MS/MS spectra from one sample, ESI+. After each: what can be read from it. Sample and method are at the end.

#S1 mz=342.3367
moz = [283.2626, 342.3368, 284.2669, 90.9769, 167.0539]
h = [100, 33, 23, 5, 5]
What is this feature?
Composition C21H44NO2+; not identified further. Likely class: Organonitrogen compounds. Estimated probability 0.98. RT = 2.7 min.
Peaks: 342.3368: precursor; 283.2626: C18H35O2+

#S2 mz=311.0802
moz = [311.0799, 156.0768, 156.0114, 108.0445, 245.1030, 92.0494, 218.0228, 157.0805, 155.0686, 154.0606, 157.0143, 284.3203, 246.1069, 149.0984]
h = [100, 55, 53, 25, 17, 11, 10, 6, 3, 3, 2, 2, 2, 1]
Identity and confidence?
C12H14N4O4S, seen as [M+H]+. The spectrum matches Sulfadimethoxine, COc1cc(NS(=O)(=O)c2ccc(N)cc2)nc(OC)n1 (MSI level 2). Could also be Sulfadoxine (COc1ncnc(NS(=O)(=O)c2ccc(N)cc2)c1OC). (Benzene and substituted derivatives). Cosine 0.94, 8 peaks. RT = 1.5 min.
Peaks: 311.0799: precursor; 245.1030: C12H13N4O2+; 218.0228: C6H8N3O4S+; 156.0768: C6H10N3O2+; 156.0114: C6H6NO2S+; 154.0606: C6H8N3O2+; 108.0445: C6H6NO+; 92.0494: C6H6N+

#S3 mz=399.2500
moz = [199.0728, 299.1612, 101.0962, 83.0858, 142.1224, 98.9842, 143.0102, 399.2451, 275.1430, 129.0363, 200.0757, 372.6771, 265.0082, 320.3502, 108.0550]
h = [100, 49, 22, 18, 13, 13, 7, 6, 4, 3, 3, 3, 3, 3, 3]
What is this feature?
[M+H]+, C18H39O7P, CCCCOCCOP(=O)(OCCOCCCC)OCCOCCCC, Tri(butoxyethyl)phosphate [level 2] Isomers are not excluded. Compound class: Organic acids and derivatives / Organic phosphoric acids and derivatives. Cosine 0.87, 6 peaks. RT = 2.3 min.
Peaks: 299.1612: C12H28O6P+ (piece *OP(=O)(OCCOCCCC)OCCOCCCC); 199.0728: C6H16O5P+; 143.0102: C2H8O5P+; 101.0962: C6H13O+ (piece *CCOCCCC); 98.9842: H4O4P+; 83.0858: C6H11+

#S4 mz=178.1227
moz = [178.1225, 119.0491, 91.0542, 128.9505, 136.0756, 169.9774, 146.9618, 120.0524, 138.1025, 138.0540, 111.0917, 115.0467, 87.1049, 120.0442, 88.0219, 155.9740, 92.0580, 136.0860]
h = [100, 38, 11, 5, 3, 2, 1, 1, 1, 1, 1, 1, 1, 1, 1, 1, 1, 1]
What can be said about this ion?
Composition C11H16NO+; not identified further. Estimated probability 1.00. RT = 1.1 min.
Peaks: 178.1225: precursor; 136.0756: C8H10NO+; 119.0491: C8H7O+; 91.0542: C7H7+

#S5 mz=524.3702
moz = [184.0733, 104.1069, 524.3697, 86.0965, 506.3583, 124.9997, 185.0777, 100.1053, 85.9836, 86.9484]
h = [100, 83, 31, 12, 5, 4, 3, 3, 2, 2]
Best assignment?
Lipid: LPC 18:0 (C26H54NO7P, [M+H]+). Branching and the place of the chain on the backbone are not determined. RT = 2.4 min.
Peaks: 524.3697: precursor; 506.3583: C26H53NO6P+; 184.0733: C5H15NO4P+; 104.1069: C5H14NO+; 86.0965: C5H12N+

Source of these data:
Instrument: Q Exactive
Run type: blank
Method: C18 RP-UHPLC, Q Exactive, positive mode
